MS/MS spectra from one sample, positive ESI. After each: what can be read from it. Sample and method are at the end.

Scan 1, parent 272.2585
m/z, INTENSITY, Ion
272.257, 999, C16H34NO2+ (precursor)
254.247, 581, C16H32NO+ (loss of H2O)
100.078, 124, 
255.245, 102, 
254.189, 44, 
242.120, 43, 
270.232, 40, 
270.147, 32, 
253.233, 28, 
256.262, 25, 
243.130, 25, 
102.096, 22, 
181.106, 21, 
255.176, 19, 
197.092, 19, 
211.104, 19, 
171.117, 18, 
119.090, 17, 
Result: Ion formula C16H34NO2+; adduct and structure open. Observed at 4.1 min.

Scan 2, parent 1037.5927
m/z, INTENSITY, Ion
385.308, 999, C26H41O2+
483.276, 928, 
403.319, 922, C26H43O3+
465.266, 661, 
386.312, 335, 
484.279, 295, 
404.323, 260, 
466.270, 182, 
367.298, 107, C26H39O+
485.277, 85, 
519.295, 84, 
421.332, 80, 
877.677, 78, 
501.285, 62, 
467.267, 53, 
461.323, 49, 
401.306, 48, 
878.679, 46, 
Result: Ion formula C52H93O16S2+; adduct and structure open. Observed at 4.4 min.
Chance of each structure for C26H46O8S [2M+H]+: CC(CCC(CCO)OS(=O)(=O)O)C1CCC2C3C(O)CC4CC(O)CCC4(C)C3CC(O)C12C (0.30); CC(CCC(O)CCOS(=O)(=O)O)C1CCC2C3C(O)CC4CC(O)CCC4(C)C3CC(O)C12C (in silico) (0.03); not listed (0.67)

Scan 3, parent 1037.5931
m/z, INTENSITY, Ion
385.308, 999, C26H41O2+
483.276, 943, 
403.319, 862, C26H43O3+
465.265, 749, 
484.279, 287, 
386.313, 283, 
404.324, 249, 
466.269, 202, 
519.297, 99, 
485.277, 81, 
877.678, 67, 
501.287, 64, 
467.266, 63, 
415.319, 61, 
461.322, 58, 
367.298, 55, C26H39O+
541.281, 49, 
421.331, 47, 
Result: Ion formula C52H93O16S2+; adduct and structure open. Observed at 4.4 min.
Chance of each structure for C26H46O8S [2M+H]+: CC(CCC(CCO)OS(=O)(=O)O)C1CCC2C3C(O)CC4CC(O)CCC4(C)C3CC(O)C12C (0.30); CC(CCC(O)CCOS(=O)(=O)O)C1CCC2C3C(O)CC4CC(O)CCC4(C)C3CC(O)C12C (in silico) (0.03); not listed (0.67)

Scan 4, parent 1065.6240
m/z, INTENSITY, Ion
417.334, 999, C27H45O3+
399.324, 675, C27H43O2+
497.291, 475, 
418.338, 292, 
479.281, 283, 
400.327, 199, 
533.312, 156, 
498.295, 135, 
515.301, 104, 
480.284, 82, 
435.345, 68, C27H47O4+
419.340, 46, 
534.315, 46, 
499.292, 43, 
985.668, 38, 
905.710, 38, 
401.332, 33, 
516.307, 33, 
Result: Ion formula C54H97O16S2+; adduct and structure open. Observed at 4.5 min.
Chance of each structure for C27H48O8S [2M+H]+: 5b-Cyprinol sulfate, CC(CCCC(CO)COS(=O)(=O)O)C1CCC2C3C(O)CC4CC(O)CCC4(C)C3CC(O)C12C (0.24); CC(CCCC(CO)COS(=O)(=O)O)C1CCC2C3C(O)CC4CC(O)CCC4(C)C3C(O)CC12C (0.07); CC(CCCC(C)(O)COS(=O)(=O)O)C1CCC2C3C(O)CC4CC(O)CCC4(C)C3CC(O)C12C (0.03); not listed (0.66)

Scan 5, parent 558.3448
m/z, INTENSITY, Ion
504.312, 999, C29H46NO4S+ (loss of 3 H2O)
379.300, 474, 
505.316, 372, 
253.194, 266, C19H25+
145.103, 197, C8H17S+
250.111, 181, C10H20NO4S+
213.164, 180, C16H21+
241.196, 180, 
159.120, 173, C9H19S+
227.180, 157, C17H23+
380.303, 129, 
255.210, 129, C19H27+
126.023, 125, 
199.149, 114, C15H19+
185.134, 90, C11H21S+
506.314, 77, 
269.189, 76, C19H25O+
254.201, 75, 
Result: Level 3: related to the [M+H]+ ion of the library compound, CC(CCC(=O)NCCS(=O)(=O)O)C1C(O)CC2C3C(O)CC4CC(O)CCC4(C)C3CCC21C, with +C3H6 (+42.0470 Da). Ion C29H52NO7S+, neutral C29H51NO7S. The formula is firmer than the structure. Observed at 4.6 min.

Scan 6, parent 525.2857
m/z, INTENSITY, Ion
445.327, 999, C26H46NaO4+ (loss of SO3)
427.317, 909, C26H44NaO3+ (loss of H2O4S)
428.321, 277, 
446.330, 274, 
443.309, 60, C26H44NaO4+ (loss of H2O3S)
447.335, 52, 
429.323, 41, 
425.300, 40, 
523.290, 39, 
463.340, 38, 
351.302, 34, 
444.317, 27, 
369.315, 20, 
523.229, 18, 
352.305, 15, 
353.308, 15, 
445.198, 15, 
468.336, 15, 
Result: Ion C26H46NaO7S+, likely [M+Na]+ of C26H46O7S; structure open. Likely class: Steroids and steroid derivatives. Observed at 4.8 min.

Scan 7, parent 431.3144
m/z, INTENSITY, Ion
395.294, 999, C27H39O2+ (loss of 2 H2O)
251.178, 547, 
145.102, 540, C11H13+
143.085, 463, C11H11+
413.301, 427, C27H41O3+ (loss of H2O)
159.120, 416, 
225.165, 415, C17H21+
269.189, 392, C19H25O+ (loss of C8H18O3)
211.148, 362, C16H19+
183.118, 355, C14H15+
157.104, 342, 
377.286, 322, C27H37O+ (loss of 3 H2O)
171.119, 321, 
287.200, 310, C19H27O2+ (loss of C8H16O2)
169.103, 287, 
197.135, 286, 
396.298, 267, 
185.135, 260, 
Result: Ion formula C27H43O4+; adduct and structure open. Observed at 5.5 min.

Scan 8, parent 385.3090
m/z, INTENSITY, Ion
349.288, 999, C26H37+ (loss of 2 H2O)
145.103, 579, 
267.209, 573, C20H27+ (loss of C6H14O2)
213.165, 564, C16H21+ (loss of C10H20O2)
199.151, 554, 
225.164, 544, C17H21+ (loss of C9H20O2)
383.200, 520, 
241.196, 495, C18H25+ (loss of C8H16O2)
159.122, 491, 
367.295, 490, C26H39O+ (loss of H2O)
189.165, 488, C14H21+ (loss of C12H20O2)
253.195, 442, C19H25+ (loss of C7H16O2)
281.224, 438, C21H29+ (loss of C5H12O2)
255.211, 431, C19H27+ (loss of C7H14O2)
157.104, 412, 
187.151, 409, 
173.136, 398, 
147.119, 383, 
Result: Ion formula C26H41O2+; adduct and structure open. Observed at 6.4 min.

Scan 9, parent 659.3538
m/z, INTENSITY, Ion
341.171, 999, C19H26NaO4+
245.078, 683, 
342.174, 203, 
246.082, 87, 
171.007, 36, 
343.178, 27, 
189.018, 11, 
Result: Ion formula C38H52NaO8+; adduct and structure open. Observed at 6.9 min.

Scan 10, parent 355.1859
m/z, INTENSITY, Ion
245.078, 999, C12H14NaO4+ (loss of C8H14)
246.082, 134, 
184.076, 126, 
355.181, 70, 
264.268, 64, 
171.009, 51, 
265.270, 43, 
189.022, 32, 
259.091, 28, 
145.103, 27, 
163.147, 19, 
335.303, 19, 
121.111, 18, 
201.170, 18, 
199.154, 17, 
135.116, 17, 
95.081, 16, 
149.130, 15, 
Result: Ion C20H28NaO4+, likely [M+Na]+ of C20H28O4; structure open. Observed at 7.2 min.

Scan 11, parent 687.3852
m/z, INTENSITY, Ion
245.078, 999, C12H14NaO4+
355.185, 884, C20H28NaO4+
356.190, 175, 
246.079, 113, 
171.009, 38, 
365.264, 34, 
357.189, 26, 
184.074, 23, 
263.087, 20, 
247.085, 15, 
259.094, 15, 
189.013, 14, 
353.174, 13, 
366.266, 12, 
353.261, 11, 
244.989, 10, 
Result: Ion formula C40H56NaO8+; adduct and structure open. Likely class: Benzene and substituted derivatives. Observed at 7.2 min.

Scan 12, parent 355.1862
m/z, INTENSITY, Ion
245.078, 999, C12H14NaO4+ (loss of C8H14)
246.083, 178, 
184.075, 129, 
264.270, 101, 
355.185, 101, C20H28NaO4+ (precursor)
171.009, 68, 
185.076, 52, 
107.091, 39, 
121.103, 38, 
265.263, 32, 
259.096, 32, 
353.271, 25, 
244.999, 24, 
247.076, 22, 
135.119, 21, 
110.103, 20, 
286.103, 20, 
133.109, 20, 
Result: Ion C20H28NaO4+, likely [M+Na]+ of C20H28O4; structure open. Observed at 7.2 min.

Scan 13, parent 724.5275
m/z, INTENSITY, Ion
361.274, 999, C23H37O3+
184.076, 411, C12H10NO+
364.257, 265, C18H39NO4P+
542.502, 161, 
383.214, 150, 
362.276, 145, 
203.177, 132, C15H23+
365.263, 122, 
266.285, 121, C18H36N+
279.268, 120, C19H35O+
666.482, 107, C38H69NO6P+ (loss of C3H6O)
721.417, 92, 
349.268, 92, 
330.279, 85, C22H36NO+
189.019, 83, 
133.098, 73, 
189.168, 67, 
285.104, 65, 
Result: Ion formula C41H75NO7P+; adduct and structure open. Likely class: Glycerophospholipids. Observed at 7.7 min.

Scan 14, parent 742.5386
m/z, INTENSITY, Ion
601.517, 999, C39H69O4+ (loss of C2H8NO4P)
184.075, 794, C12H10NO+
602.516, 443, C38H68NO4+ (loss of C3H9O4P)
399.245, 169, 
337.273, 154, C21H37O3+
164.009, 117, C4H7NO4P+
363.288, 111, C23H39O3+
263.238, 106, C18H31O+
599.514, 106, C36H72O4P+ (loss of C5H5NO4)
385.229, 104, 
603.520, 98, 
306.279, 92, C20H36NO+
313.266, 88, 
265.259, 86, 
107.086, 80, C8H11+
109.105, 75, 
135.118, 75, C10H15+
397.232, 64, 
Result: Ion formula C41H77NO8P+; adduct and structure open. Observed at 7.9 min.

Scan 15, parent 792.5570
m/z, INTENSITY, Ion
184.075, 999, 
651.536, 403, C43H71O4+ (loss of C2H8NO4P)
653.538, 177, 
652.535, 173, 
185.079, 95, 
341.305, 75, C21H41O3+
146.984, 50, C4H4O4P+
95.090, 50, 
621.488, 50, 
651.399, 46, C36H60O8P+ (loss of C9H19N)
745.483, 42, 
654.547, 40, 
622.480, 39, 
789.542, 32, 
389.340, 30, 
147.115, 29, 
652.439, 29, 
164.010, 29, 
Result: Ion formula C45H79NO8P+; adduct and structure open. Observed at 8.4 min.

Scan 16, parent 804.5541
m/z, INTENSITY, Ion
184.074, 999, 
621.484, 374, 
146.983, 227, C4H4O4P+
745.479, 150, C43H70O8P+ (loss of C3H9N)
622.489, 132, 
804.549, 118, C46H79NO8P+ (precursor)
746.485, 73, 
599.505, 55, C39H67O4+
313.270, 54, 
600.506, 36, 
623.482, 34, 
489.241, 27, 
447.283, 23, 
185.080, 21, 
747.482, 18, 
175.138, 18, 
389.246, 17, 
233.178, 16, 
Result: Lipid PC 38:7 (C46H78NO8P, [M+H]+); chains and positions are not fixed. Observed at 8.8 min.

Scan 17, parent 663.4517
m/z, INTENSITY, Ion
495.263, 999, C30H40O4P+ (loss of C12H24)
439.199, 480, C26H32O4P+
551.323, 476, 
496.271, 323, 
552.339, 246, 
607.390, 221, C38H56O4P+ (loss of C4H8)
608.394, 128, 
383.130, 97, 
440.210, 83, 
663.448, 53, C42H64O4P+ (precursor)
441.201, 51, 
661.542, 49, 
363.172, 43, 
439.105, 42, 
226.951, 40, 
553.316, 35, 
158.971, 32, 
497.253, 31, 
Result: C42H63O4P, [M+H]+: Tris(2,4-di-tert-butylphenyl)phosphate or an isomer (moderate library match). CC(C)(C)c1ccc(OP(=O)(Oc2ccc(C(C)(C)C)cc2C(C)(C)C)Oc2ccc(C(C)(C)C)cc2C(C)(C)C)c(C(C)(C)C)c1. Observed at 9.8 min.

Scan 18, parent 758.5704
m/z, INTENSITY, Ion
184.073, 999, C5H15NO4P+
226.947, 347, 
216.924, 182, 
758.564, 92, C42H81NO8P+ (precursor)
185.078, 83, 
352.895, 83, 
420.882, 81, 
477.267, 53, 
756.620, 51, 
256.261, 49, C16H34NO+
158.965, 48, 
755.582, 48, 
238.921, 47, 
420.314, 46, 
755.415, 46, 
460.337, 46, 
338.104, 44, 
351.226, 43, 
Result: Level 3: PC 34:2 | C42H80NO8P | [M+H]+. Observed at 10.5 min.

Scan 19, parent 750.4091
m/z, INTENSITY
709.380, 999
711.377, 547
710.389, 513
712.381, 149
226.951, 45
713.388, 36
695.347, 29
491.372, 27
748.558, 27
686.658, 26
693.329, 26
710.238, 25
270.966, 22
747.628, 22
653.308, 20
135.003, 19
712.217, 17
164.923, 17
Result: Unassigned. Observed at 10.6 min.

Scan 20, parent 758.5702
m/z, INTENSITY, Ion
184.075, 999, 
226.955, 399, 
216.922, 261, 
756.569, 97, 
755.570, 80, 
755.661, 72, 
755.448, 65, 
690.506, 64, C37H73NO8P+ (loss of C5H8)
124.996, 62, 
755.617, 62, 
756.512, 60, 
259.102, 54, 
158.961, 53, 
555.358, 52, 
688.632, 50, 
755.519, 50, 
756.427, 49, 
268.146, 47, 
Result: Fragments are those of a phosphatidylcholine. Mass fits PC 34:2, C42H80NO8P, as [M+H]+. Observed at 10.7 min.

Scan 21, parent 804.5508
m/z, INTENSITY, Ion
184.074, 999, 
146.983, 733, C4H4O4P+
621.486, 360, 
622.491, 191, 
745.482, 190, C41H71NaO8P+ (loss of C3H9N)
804.549, 185, C44H80NNaO8P+ (precursor)
623.507, 169, 
747.495, 122, C41H73NaO8P+ (loss of C3H7N)
599.497, 117, 
185.067, 99, 
184.038, 93, 
621.387, 86, 
624.510, 81, 
746.481, 81, 
226.952, 75, 
601.524, 67, 
164.993, 58, 
123.106, 48, 
Result: Ion formula C44H80NNaO8P+; adduct and structure open. Likely class: Glycerophospholipids. Observed at 12.3 min.

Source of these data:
Source given for the study: animalia
Instrument: maXis
Preparation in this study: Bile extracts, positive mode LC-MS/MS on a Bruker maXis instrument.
Method: positive mode LC-MS/MS, maXis
Material: bile
Project: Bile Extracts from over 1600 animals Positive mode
